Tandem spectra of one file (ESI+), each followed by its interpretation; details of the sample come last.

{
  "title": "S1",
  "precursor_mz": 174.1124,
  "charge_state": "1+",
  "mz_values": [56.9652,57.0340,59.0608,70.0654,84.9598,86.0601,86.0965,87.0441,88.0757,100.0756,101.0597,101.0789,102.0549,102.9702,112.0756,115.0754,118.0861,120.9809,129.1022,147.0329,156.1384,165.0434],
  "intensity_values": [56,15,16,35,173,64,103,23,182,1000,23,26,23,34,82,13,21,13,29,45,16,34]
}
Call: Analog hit: 3-hydroxybutyroyl 5-aminovaleric acid | CC(O)CC(=O)NCCCCC(=O)O | [M+H-H2O]+ | delta -12.0000 | -C. That gives C8H16NO3+. Treat the relationship as a lead only. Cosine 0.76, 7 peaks. It comes off at 0.8 min.
Assigned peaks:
- m/z 101.0597 C5H9O2+ (C3H7NO lost)
- m/z 100.0756 C5H10NO+ (C3H6O2 lost)
- m/z 88.0757 C4H10NO+ (C4H6O2 lost)
- m/z 86.0601 C4H8NO+ (C4H8O2 lost)
- m/z 70.0654 C4H8N+

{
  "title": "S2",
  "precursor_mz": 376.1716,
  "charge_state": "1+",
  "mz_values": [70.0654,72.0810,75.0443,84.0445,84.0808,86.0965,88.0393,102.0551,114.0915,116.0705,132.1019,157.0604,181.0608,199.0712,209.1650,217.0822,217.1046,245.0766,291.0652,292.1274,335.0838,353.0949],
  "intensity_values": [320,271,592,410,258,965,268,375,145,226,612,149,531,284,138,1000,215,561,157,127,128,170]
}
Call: C15H26N3O8+; most likely C15H25N3O8 as [M+H]+. No structure assigned. It comes off at 1.1 min.
Candidates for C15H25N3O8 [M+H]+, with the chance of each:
- Asp-Glu-Leu, CC(C)CC(NC(=O)C(CCC(=O)O)NC(=O)C(N)CC(=O)O)C(=O)O, p=0.10
- Asp-Glu-Ile, CCC(C)C(NC(=O)C(CCC(=O)O)NC(=O)C(N)CC(=O)O)C(=O)O, p=0.07
- Glu-Asp-Ile, CCC(C)C(NC(=O)C(CC(=O)O)NC(=O)C(N)CCC(=O)O)C(=O)O, p=0.04
- other, p=0.79
Assigned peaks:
- m/z 245.0766 C9H13N2O6+
- m/z 217.0822 C8H13N2O5+
- m/z 209.1650 C12H21N2O+
- m/z 199.0712 C8H11N2O4+
- m/z 181.0608 C8H9N2O3+
- m/z 157.0604 C6H9N2O3+
- m/z 132.1019 C6H14NO2+
- m/z 116.0705 C5H10NO2+
- m/z 114.0915 C6H12NO+
- m/z 102.0551 C4H8NO2+
- m/z 88.0393 C3H6NO2+
- m/z 86.0965 C5H12N+
- m/z 84.0808 C5H10N+
- m/z 84.0445 C4H6NO+
- m/z 75.0443 C3H7O2+
- m/z 72.0810 C4H10N+
- m/z 70.0654 C4H8N+

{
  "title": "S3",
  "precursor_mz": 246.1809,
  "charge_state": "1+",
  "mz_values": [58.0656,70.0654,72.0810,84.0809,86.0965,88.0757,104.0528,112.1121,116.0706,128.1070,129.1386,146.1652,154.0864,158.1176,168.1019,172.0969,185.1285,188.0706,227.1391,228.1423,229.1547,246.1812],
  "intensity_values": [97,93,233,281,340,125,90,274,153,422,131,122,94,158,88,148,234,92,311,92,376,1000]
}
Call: Best ion formula, uncertain: C11H24N3O3+. It comes off at 0.9 min.
Assigned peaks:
- m/z 246.1812 C11H24N3O3+ (precursor)
- m/z 229.1547 C11H21N2O3+ (NH3 lost)
- m/z 185.1285 C9H17N2O2+ (C2H7NO lost)
- m/z 172.0969 C8H14NO3+ (C3H10N2 lost)
- m/z 168.1019 C9H14NO2+ (C2H10N2O lost)
- m/z 158.1176 C8H16NO2+ (C3H8N2O lost)
- m/z 154.0864 C8H12NO2+ (C3H12N2O lost)
- m/z 146.1652 C7H20N3+
- m/z 129.1386 C7H17N2+
- m/z 128.1070 C7H14NO+
- m/z 116.0706 C5H10NO2+
- m/z 112.1121 C7H14N+
- m/z 88.0757 C4H10NO+
- m/z 86.0965 C5H12N+
- m/z 84.0809 C5H10N+
- m/z 72.0810 C4H10N+
- m/z 70.0654 C4H8N+
- m/z 58.0656 C3H8N+

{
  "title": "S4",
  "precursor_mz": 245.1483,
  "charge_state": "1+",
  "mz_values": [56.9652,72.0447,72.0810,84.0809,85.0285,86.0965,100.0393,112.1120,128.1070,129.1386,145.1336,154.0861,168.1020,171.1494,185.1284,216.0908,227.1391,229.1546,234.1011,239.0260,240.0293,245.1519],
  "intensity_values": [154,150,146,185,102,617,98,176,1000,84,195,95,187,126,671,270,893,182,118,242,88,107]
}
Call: C11H21N2O4+; most likely C11H20N2O4 as [M+H]+. No structure assigned. It comes off at 0.9 min.
Candidates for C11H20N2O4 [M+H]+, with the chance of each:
- CC(=O)NCCCCCNC(=O)CCC(=O)O (in silico), p=0.20
- other, p=0.80
Assigned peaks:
- m/z 245.1519 C11H21N2O4+ (precursor)
- m/z 227.1391 C11H19N2O3+ (H2O lost)
- m/z 185.1284 C9H17N2O2+ (C2H4O2 lost)
- m/z 171.1494 C9H19N2O+ (C2H2O3 lost)
- m/z 168.1020 C9H14NO2+ (C2H7NO2 lost)
- m/z 154.0861 C8H12NO2+ (C3H9NO2 lost)
- m/z 145.1336 C7H17N2O+
- m/z 129.1386 C7H17N2+
- m/z 128.1070 C7H14NO+
- m/z 112.1120 C7H14N+
- m/z 100.0393 C4H6NO2+
- m/z 86.0965 C5H12N+
- m/z 85.0285 C4H5O2+
- m/z 84.0809 C5H10N+
- m/z 72.0810 C4H10N+
- m/z 72.0447 C3H6NO+

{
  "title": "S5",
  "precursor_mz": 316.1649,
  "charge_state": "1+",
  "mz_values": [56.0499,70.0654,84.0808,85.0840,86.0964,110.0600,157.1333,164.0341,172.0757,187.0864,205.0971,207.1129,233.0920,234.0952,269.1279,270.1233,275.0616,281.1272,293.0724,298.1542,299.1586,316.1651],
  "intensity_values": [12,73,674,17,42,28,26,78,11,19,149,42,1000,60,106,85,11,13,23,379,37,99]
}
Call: C17H22N3O3+; most likely C17H21N3O3 as [M+H]+. No structure assigned. It comes off at 2.6 min.
Assigned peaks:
- m/z 316.1651 C17H22N3O3+ (precursor)
- m/z 298.1542 C17H20N3O2+ (H2O lost)
- m/z 270.1233 C15H16N3O2+ (C2H6O lost)
- m/z 269.1279 C16H17N2O2+ (CH5NO lost)
- m/z 233.0920 C12H13N2O3+ (C5H9N lost)
- m/z 207.1129 C11H15N2O2+
- m/z 205.0971 C11H13N2O2+
- m/z 164.0341 C8H6NO3+
- m/z 86.0964 C5H12N+
- m/z 84.0808 C5H10N+
- m/z 70.0654 C4H8N+

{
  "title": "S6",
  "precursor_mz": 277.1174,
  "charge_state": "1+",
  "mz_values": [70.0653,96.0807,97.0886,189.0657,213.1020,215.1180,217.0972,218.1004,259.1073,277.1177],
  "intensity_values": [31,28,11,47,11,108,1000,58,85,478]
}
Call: C14H17N2O4+; most likely C14H16N2O4 as [M+H]+. No structure assigned. It comes off at 2.4 min.
Candidates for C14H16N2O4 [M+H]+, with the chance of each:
- O=C(O)CC1Nc2c(O)cccc2C(=O)N2CCCC12 (in silico), p=0.14
- other, p=0.86
Assigned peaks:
- m/z 277.1177 C14H17N2O4+ (precursor)
- m/z 259.1073 C14H15N2O3+ (H2O lost)
- m/z 217.0972 C12H13N2O2+ (C2H4O2 lost)
- m/z 215.1180 C13H15N2O+ (CH2O3 lost)
- m/z 189.0657 C10H9N2O2+ (C4H8O2 lost)

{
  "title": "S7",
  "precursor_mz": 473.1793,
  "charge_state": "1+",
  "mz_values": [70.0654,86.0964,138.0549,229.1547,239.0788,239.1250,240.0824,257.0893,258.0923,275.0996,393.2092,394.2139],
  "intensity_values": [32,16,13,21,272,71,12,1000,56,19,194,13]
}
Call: No annotation. It comes off at 1.7 min.

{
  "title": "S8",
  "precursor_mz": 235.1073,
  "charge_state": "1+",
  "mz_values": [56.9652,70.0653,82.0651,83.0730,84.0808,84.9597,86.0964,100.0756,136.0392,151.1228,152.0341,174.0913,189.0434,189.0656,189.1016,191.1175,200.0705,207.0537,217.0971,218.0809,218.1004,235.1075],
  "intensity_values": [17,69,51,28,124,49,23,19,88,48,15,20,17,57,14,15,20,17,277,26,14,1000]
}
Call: C12H15N2O3+; most likely C12H14N2O3 as [M+H]+. No structure assigned. It comes off at 1.6 min.
Candidates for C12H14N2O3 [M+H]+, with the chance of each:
- Kleboxymycin, O=C1c2cccc(O)c2NC(O)C2CCCN12, p=0.45
- O=C1c2cc(O)ccc2NC(O)C2CCCN12 (in silico), p=0.05
- other, p=0.50
Assigned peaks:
- m/z 235.1075 C12H15N2O3+ (precursor)
- m/z 218.0809 C12H12NO3+ (NH3 lost)
- m/z 217.0971 C12H13N2O2+ (H2O lost)
- m/z 200.0705 C12H10NO2+ (H2O + NH3 lost)
- m/z 191.1175 C11H15N2O+ (CO2 lost)
- m/z 189.1016 C11H13N2O+ (CH2O2 lost)
- m/z 189.0656 C10H9N2O2+ (C2H6O lost)
- m/z 174.0913 C11H12NO+ (CH3NO2 lost)
- m/z 152.0341 C7H6NO3+ (C5H9N lost)
- m/z 151.1228 C9H15N2+ (C3O3 lost)
- m/z 136.0392 C7H6NO2+ (C5H9NO lost)
- m/z 100.0756 C5H10NO+
- m/z 84.0808 C5H10N+
- m/z 82.0651 C5H8N+
- m/z 70.0653 C4H8N+

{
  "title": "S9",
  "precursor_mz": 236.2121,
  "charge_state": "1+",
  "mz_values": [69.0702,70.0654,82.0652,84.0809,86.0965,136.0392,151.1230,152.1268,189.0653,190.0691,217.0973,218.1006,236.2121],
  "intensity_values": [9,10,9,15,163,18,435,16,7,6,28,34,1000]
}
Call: The ion is C14H26N3+. It comes off at 1.9 min.
Assigned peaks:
- m/z 236.2121 C14H26N3+ (precursor)
- m/z 151.1230 C9H15N2+ (C5H11N lost)
- m/z 86.0965 C5H12N+

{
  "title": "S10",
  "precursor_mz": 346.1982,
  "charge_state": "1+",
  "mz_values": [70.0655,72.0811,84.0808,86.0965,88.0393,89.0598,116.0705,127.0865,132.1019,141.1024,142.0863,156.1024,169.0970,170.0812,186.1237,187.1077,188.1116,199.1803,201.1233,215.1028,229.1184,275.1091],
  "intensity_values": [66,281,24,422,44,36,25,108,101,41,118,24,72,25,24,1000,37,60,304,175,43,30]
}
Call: C15H28N3O6+; most likely C15H27N3O6 as [M+H]+. No structure assigned. It comes off at 1.9 min.
Candidates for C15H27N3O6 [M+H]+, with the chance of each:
- Val-Asp-Ile, CCC(C)C(NC(=O)C(CC(=O)O)NC(=O)C(N)C(C)C)C(=O)O, p=0.09
- Val-Asp-Leu, CC(C)CC(NC(=O)C(CC(=O)O)NC(=O)C(N)C(C)C)C(=O)O, p=0.07
- other, p=0.84
Assigned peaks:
- m/z 229.1184 C10H17N2O4+
- m/z 215.1028 C9H15N2O4+
- m/z 201.1233 C9H17N2O3+
- m/z 199.1803 C11H23N2O+
- m/z 187.1077 C8H15N2O3+
- m/z 169.0970 C8H13N2O2+
- m/z 142.0863 C7H12NO2+
- m/z 141.1024 C7H13N2O+
- m/z 132.1019 C6H14NO2+
- m/z 127.0865 C6H11N2O+
- m/z 88.0393 C3H6NO2+
- m/z 86.0965 C5H12N+
- m/z 72.0811 C4H10N+
- m/z 70.0655 C4H8N+

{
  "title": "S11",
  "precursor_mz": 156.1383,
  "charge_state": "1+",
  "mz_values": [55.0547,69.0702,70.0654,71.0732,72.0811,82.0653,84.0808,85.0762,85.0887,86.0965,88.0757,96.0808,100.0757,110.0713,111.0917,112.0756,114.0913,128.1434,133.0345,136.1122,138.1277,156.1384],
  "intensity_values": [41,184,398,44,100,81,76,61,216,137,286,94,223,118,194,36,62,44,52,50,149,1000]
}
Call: The ion is C9H18NO+. Possibly formed in the source. It comes off at 0.4 min.
Assigned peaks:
- m/z 156.1384 C9H18NO+ (precursor)
- m/z 138.1277 C9H16N+ (H2O lost)
- m/z 128.1434 C8H18N+ (CO lost)
- m/z 114.0913 C6H12NO+ (C3H6 lost)
- m/z 100.0757 C5H10NO+ (C4H8 lost)
- m/z 96.0808 C6H10N+ (C3H8O lost)
- m/z 88.0757 C4H10NO+ (C5H8 lost)
- m/z 86.0965 C5H12N+ (C4H6O lost)
- m/z 84.0808 C5H10N+ (C4H8O lost)
- m/z 82.0653 C5H8N+ (C4H10O lost)
- m/z 72.0811 C4H10N+ (C5H8O lost)
- m/z 70.0654 C4H8N+ (C5H10O lost)
- m/z 69.0702 C5H9+ (C4H9NO lost)
- m/z 55.0547 C4H7+

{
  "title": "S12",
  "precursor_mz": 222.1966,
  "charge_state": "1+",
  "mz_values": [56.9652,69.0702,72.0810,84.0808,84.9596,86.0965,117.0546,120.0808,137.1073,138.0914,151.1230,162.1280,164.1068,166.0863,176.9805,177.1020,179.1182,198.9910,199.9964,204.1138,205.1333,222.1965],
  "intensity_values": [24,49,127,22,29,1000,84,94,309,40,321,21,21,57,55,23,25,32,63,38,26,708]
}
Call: The ion is C13H24N3+. It comes off at 1.1 min.
Assigned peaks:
- m/z 222.1965 C13H24N3+ (precursor)
- m/z 151.1230 C9H15N2+ (C4H9N lost)
- m/z 137.1073 C8H13N2+ (C5H11N lost)
- m/z 120.0808 C8H10N+
- m/z 86.0965 C5H12N+
- m/z 72.0810 C4H10N+
- m/z 69.0702 C5H9+

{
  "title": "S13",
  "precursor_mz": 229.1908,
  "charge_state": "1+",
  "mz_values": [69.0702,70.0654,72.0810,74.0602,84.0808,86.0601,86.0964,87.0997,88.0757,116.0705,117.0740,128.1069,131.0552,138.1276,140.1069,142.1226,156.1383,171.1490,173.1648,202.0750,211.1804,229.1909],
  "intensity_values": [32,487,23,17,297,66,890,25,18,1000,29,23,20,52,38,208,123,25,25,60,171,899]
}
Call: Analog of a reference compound (CCCC(=O)NCCCCCNC(C)=O); mass difference +14.0157, +CH2. That gives C12H24N2O2 ([M+H]+). The scaffold is a hypothesis. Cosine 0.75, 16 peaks. It comes off at 0.5 min.
Assigned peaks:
- m/z 229.1909 C12H25N2O2+ (precursor)
- m/z 211.1804 C12H23N2O+ (H2O lost)
- m/z 173.1648 C9H21N2O+ (C3H4O lost)
- m/z 156.1383 C9H18NO+ (C3H7NO lost)
- m/z 142.1226 C8H16NO+ (C4H9NO lost)
- m/z 140.1069 C8H14NO+ (C4H11NO lost)
- m/z 138.1276 C9H16N+ (C3H9NO2 lost)
- m/z 128.1069 C7H14NO+
- m/z 116.0705 C5H10NO2+
- m/z 88.0757 C4H10NO+
- m/z 86.0964 C5H12N+
- m/z 86.0601 C4H8NO+
- m/z 84.0808 C5H10N+
- m/z 74.0602 C3H8NO+
- m/z 72.0810 C4H10N+
- m/z 70.0654 C4H8N+
- m/z 69.0702 C5H9+

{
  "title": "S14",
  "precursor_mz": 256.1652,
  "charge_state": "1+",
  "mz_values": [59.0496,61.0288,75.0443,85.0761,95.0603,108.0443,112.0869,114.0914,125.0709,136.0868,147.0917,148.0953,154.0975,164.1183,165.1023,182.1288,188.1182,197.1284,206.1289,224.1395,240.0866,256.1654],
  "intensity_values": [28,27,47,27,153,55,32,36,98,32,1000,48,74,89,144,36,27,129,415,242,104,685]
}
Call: C12H22N3O3+; most likely C12H21N3O3 as [M+H]+. No structure assigned. It comes off at 0.4 min.
Assigned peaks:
- m/z 256.1654 C12H22N3O3+ (precursor)
- m/z 224.1395 C11H18N3O2+ (CH4O lost)
- m/z 206.1289 C11H16N3O+ (CH6O2 lost)
- m/z 197.1284 C10H17N2O2+ (C2H5NO lost)
- m/z 165.1023 C9H13N2O+ (C3H9NO2 lost)
- m/z 164.1183 C9H14N3+ (C3H8O3 lost)
- m/z 154.0975 C7H12N3O+
- m/z 147.0917 C9H11N2+
- m/z 125.0709 C6H9N2O+
- m/z 108.0443 C6H6NO+
- m/z 95.0603 C5H7N2+
- m/z 75.0443 C3H7O2+

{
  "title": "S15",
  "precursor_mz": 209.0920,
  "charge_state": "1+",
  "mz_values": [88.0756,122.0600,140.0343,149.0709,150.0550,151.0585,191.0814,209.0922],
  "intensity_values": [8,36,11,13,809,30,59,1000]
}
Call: C10H13N2O3+; most likely C10H12N2O3 as [M+H]+. No structure assigned. It comes off at 0.4 min.
Assigned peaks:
- m/z 209.0922 C10H13N2O3+ (precursor)
- m/z 191.0814 C10H11N2O2+ (H2O lost)
- m/z 150.0550 C8H8NO2+ (C2H5NO lost)
- m/z 122.0600 C7H8NO+ (C3H5NO2 lost)

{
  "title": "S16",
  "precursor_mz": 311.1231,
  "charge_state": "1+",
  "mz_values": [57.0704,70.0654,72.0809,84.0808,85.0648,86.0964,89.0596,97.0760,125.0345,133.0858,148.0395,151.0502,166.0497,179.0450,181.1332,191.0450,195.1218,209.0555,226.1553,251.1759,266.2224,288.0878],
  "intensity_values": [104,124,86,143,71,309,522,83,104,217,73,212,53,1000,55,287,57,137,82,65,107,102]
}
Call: The ion is C14H19N2O6+. It comes off at 2.7 min.
Assigned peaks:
- m/z 209.0555 C9H9N2O4+
- m/z 191.0450 C9H7N2O3+
- m/z 181.1332 C10H17N2O+
- m/z 179.0450 C8H7N2O3+
- m/z 166.0497 C8H8NO3+
- m/z 151.0502 C7H7N2O2+
- m/z 148.0395 C8H6NO2+
- m/z 125.0345 C5H5N2O2+
- m/z 97.0760 C5H9N2+
- m/z 89.0596 C4H9O2+
- m/z 86.0964 C5H12N+
- m/z 85.0648 C5H9O+
- m/z 84.0808 C5H10N+
- m/z 72.0809 C4H10N+
- m/z 70.0654 C4H8N+
- m/z 57.0704 C4H9+

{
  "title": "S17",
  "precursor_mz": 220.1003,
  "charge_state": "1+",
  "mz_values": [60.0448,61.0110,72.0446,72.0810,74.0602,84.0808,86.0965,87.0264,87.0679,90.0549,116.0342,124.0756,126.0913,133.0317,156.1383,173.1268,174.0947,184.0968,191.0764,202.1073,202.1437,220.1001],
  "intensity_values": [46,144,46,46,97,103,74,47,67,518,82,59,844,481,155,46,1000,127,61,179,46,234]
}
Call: C9H18NO3S+; most likely C9H17NO3S as [M+H]+. No structure assigned. It comes off at 0.4 min.
Candidates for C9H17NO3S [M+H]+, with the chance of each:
- CSCCC(NC(C)C(C)=O)C(=O)O (in silico), p=0.10
- 2-(2-methylpropanoylamino)-4-methylsulfanylbutanoic acid, CSCCC(NC(=O)C(C)C)C(=O)O (in silico), p=0.03
- other, p=0.87
Assigned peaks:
- m/z 220.1001 C9H18NO3S+ (precursor)
- m/z 184.0968 C9H14NO3+ (H4S lost)
- m/z 174.0947 C8H16NOS+ (CH2O2 lost)
- m/z 156.1383 C9H18NO+ (O2S lost)
- m/z 133.0317 C5H9O2S+ (C4H9NO lost)
- m/z 126.0913 C7H12NO+ (C2H6O2S lost)
- m/z 124.0756 C7H10NO+ (C2H8O2S lost)
- m/z 116.0342 C4H6NO3+
- m/z 90.0549 C3H8NO2+
- m/z 87.0264 C4H7S+
- m/z 86.0965 C5H12N+
- m/z 84.0808 C5H10N+
- m/z 74.0602 C3H8NO+
- m/z 72.0810 C4H10N+
- m/z 72.0446 C3H6NO+
- m/z 61.0110 C2H5S+
- m/z 60.0448 C2H6NO+

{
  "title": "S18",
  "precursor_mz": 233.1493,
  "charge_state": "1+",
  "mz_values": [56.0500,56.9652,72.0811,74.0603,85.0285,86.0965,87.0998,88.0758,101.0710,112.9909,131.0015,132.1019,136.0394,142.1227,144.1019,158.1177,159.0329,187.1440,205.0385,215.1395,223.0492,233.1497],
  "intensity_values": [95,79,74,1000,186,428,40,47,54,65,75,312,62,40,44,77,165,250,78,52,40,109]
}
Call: Formula C10H20N2O4, ion [M+H]+. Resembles Threonylleucine (CC(C)CC(NC(=O)C(N)C(C)O)C(=O)O) but not peak for peak; possibly an isomer. Ambiguous: Thr-Ile (CCC(C)C(NC(=O)C(N)C(C)O)C(=O)O) fits too. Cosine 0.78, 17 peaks. It comes off at 0.6 min.
Assigned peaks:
- m/z 233.1497 C10H21N2O4+ (precursor)
- m/z 215.1395 C10H19N2O3+ (H2O lost)
- m/z 187.1440 C9H19N2O2+ (CH2O2 lost)
- m/z 142.1227 C8H16NO+ (C2H5NO3 lost)
- m/z 132.1019 C6H14NO2+
- m/z 101.0710 C4H9N2O+
- m/z 86.0965 C5H12N+
- m/z 85.0285 C4H5O2+
- m/z 74.0603 C3H8NO+
- m/z 72.0811 C4H10N+
- m/z 56.0500 C3H6N+

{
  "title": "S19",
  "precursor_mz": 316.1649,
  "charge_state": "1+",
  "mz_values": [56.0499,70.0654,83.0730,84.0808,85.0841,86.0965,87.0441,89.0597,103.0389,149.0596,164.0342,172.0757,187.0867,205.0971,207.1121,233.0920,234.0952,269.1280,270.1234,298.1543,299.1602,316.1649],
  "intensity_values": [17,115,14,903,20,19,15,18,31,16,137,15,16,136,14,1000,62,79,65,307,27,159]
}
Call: C17H22N3O3+; most likely C17H21N3O3 as [M+H]+. No structure assigned. It comes off at 0.7 min.
Assigned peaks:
- m/z 316.1649 C17H22N3O3+ (precursor)
- m/z 298.1543 C17H20N3O2+ (H2O lost)
- m/z 270.1234 C15H16N3O2+ (C2H6O lost)
- m/z 269.1280 C16H17N2O2+ (CH5NO lost)
- m/z 233.0920 C12H13N2O3+ (C5H9N lost)
- m/z 205.0971 C11H13N2O2+
- m/z 164.0342 C8H6NO3+
- m/z 84.0808 C5H10N+
- m/z 70.0654 C4H8N+

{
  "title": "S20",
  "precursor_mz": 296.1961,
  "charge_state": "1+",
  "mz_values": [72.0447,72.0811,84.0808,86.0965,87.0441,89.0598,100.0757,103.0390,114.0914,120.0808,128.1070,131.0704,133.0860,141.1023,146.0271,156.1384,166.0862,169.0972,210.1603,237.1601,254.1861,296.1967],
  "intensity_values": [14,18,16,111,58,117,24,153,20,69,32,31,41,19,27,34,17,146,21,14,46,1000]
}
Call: Level 4: C15H26N3O3+. It comes off at 0.6 min.
Assigned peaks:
- m/z 296.1967 C15H26N3O3+ (precursor)
- m/z 254.1861 C13H24N3O2+ (C2H2O lost)
- m/z 237.1601 C13H21N2O2+ (C2H5NO lost)
- m/z 210.1603 C11H20N3O+ (C4H6O2 lost)
- m/z 169.0972 C8H13N2O2+
- m/z 166.0862 C9H12NO2+
- m/z 156.1384 C9H18NO+
- m/z 141.1023 C7H13N2O+
- m/z 131.0704 C6H11O3+
- m/z 128.1070 C7H14NO+
- m/z 120.0808 C8H10N+
- m/z 114.0914 C6H12NO+
- m/z 103.0390 C4H7O3+
- m/z 100.0757 C5H10NO+
- m/z 87.0441 C4H7O2+
- m/z 86.0965 C5H12N+
- m/z 84.0808 C5H10N+
- m/z 72.0811 C4H10N+
- m/z 72.0447 C3H6NO+

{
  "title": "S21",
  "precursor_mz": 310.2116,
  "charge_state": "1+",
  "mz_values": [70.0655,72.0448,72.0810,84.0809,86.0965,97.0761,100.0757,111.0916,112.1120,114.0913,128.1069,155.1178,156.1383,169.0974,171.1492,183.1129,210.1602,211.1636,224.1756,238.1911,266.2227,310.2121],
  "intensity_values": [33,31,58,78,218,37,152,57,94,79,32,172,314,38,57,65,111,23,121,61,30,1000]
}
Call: C16H28N3O3+; most likely C16H27N3O3 as [M+H]+. No structure assigned. It comes off at 1.0 min.
Assigned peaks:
- m/z 310.2121 C16H28N3O3+ (precursor)
- m/z 266.2227 C15H28N3O+ (CO2 lost)
- m/z 238.1911 C13H24N3O+ (C3H4O2 lost)
- m/z 224.1756 C12H22N3O+ (C4H6O2 lost)
- m/z 210.1602 C11H20N3O+
- m/z 183.1129 C9H15N2O2+
- m/z 171.1492 C9H19N2O+
- m/z 169.0974 C8H13N2O2+
- m/z 156.1383 C9H18NO+
- m/z 155.1178 C8H15N2O+
- m/z 128.1069 C7H14NO+
- m/z 114.0913 C6H12NO+
- m/z 112.1120 C7H14N+
- m/z 111.0916 C6H11N2+
- m/z 100.0757 C5H10NO+
- m/z 97.0761 C5H9N2+
- m/z 86.0965 C5H12N+
- m/z 84.0809 C5H10N+
- m/z 72.0810 C4H10N+
- m/z 72.0448 C3H6NO+
- m/z 70.0655 C4H8N+

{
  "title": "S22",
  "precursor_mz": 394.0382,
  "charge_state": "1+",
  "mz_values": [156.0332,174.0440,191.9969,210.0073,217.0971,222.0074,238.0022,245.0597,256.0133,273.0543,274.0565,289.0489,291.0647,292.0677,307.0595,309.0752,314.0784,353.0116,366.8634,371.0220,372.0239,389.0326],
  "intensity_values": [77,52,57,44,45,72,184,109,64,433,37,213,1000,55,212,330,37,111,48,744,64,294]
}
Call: No annotation. It comes off at 1.3 min.

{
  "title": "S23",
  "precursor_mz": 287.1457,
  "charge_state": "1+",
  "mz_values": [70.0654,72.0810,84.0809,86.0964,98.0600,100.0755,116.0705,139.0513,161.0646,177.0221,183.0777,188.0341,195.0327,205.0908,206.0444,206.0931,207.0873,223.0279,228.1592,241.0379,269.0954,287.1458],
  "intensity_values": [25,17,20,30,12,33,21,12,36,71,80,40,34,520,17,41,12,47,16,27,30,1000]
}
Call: Not annotated. It comes off at 2.3 min.

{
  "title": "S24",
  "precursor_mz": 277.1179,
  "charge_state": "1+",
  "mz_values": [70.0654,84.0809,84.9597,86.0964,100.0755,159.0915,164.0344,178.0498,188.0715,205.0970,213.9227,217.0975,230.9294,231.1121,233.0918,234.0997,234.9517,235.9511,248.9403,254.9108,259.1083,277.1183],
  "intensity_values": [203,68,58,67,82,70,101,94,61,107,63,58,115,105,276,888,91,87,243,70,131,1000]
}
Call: Best ion formula, uncertain: C14H17N2O4+. It comes off at 1.4 min.
Assigned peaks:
- m/z 277.1183 C14H17N2O4+ (precursor)
- m/z 259.1083 C14H15N2O3+ (H2O lost)
- m/z 234.0997 C12H14N2O3+•
- m/z 233.0918 C12H13N2O3+ (C2H4O lost)
- m/z 231.1121 C13H15N2O2+ (CH2O2 lost)
- m/z 217.0975 C12H13N2O2+ (C2H4O2 lost)
- m/z 205.0970 C11H13N2O2+ (C3H4O2 lost)
- m/z 188.0715 C11H10NO2+ (C3H7NO2 lost)
- m/z 178.0498 C9H8NO3+ (C5H9NO lost)
- m/z 164.0344 C8H6NO3+
- m/z 159.0915 C10H11N2+
- m/z 100.0755 C5H10NO+
- m/z 86.0964 C5H12N+
- m/z 84.0809 C5H10N+
- m/z 70.0654 C4H8N+

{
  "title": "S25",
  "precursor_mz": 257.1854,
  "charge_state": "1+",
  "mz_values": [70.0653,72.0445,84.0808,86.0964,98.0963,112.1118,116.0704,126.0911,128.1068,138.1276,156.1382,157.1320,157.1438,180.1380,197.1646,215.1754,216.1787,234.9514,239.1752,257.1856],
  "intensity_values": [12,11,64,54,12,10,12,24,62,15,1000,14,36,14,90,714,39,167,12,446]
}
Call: The ion is C13H25N2O3+. It comes off at 2.3 min.
Assigned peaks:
- m/z 257.1856 C13H25N2O3+ (precursor)
- m/z 215.1754 C11H23N2O2+ (C2H2O lost)
- m/z 197.1646 C11H21N2O+ (C2H4O2 lost)
- m/z 156.1382 C9H18NO+
- m/z 128.1068 C7H14NO+
- m/z 86.0964 C5H12N+
- m/z 84.0808 C5H10N+

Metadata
Sample origin: Homo sapiens
MS platform: Q Exactive
Study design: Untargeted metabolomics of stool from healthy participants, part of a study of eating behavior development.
This injection: material: stool; extract: ethanol-water (9:1); method: C18 RP-UHPLC, Q Exactive, positive mode; clinical group: healthy
Dataset: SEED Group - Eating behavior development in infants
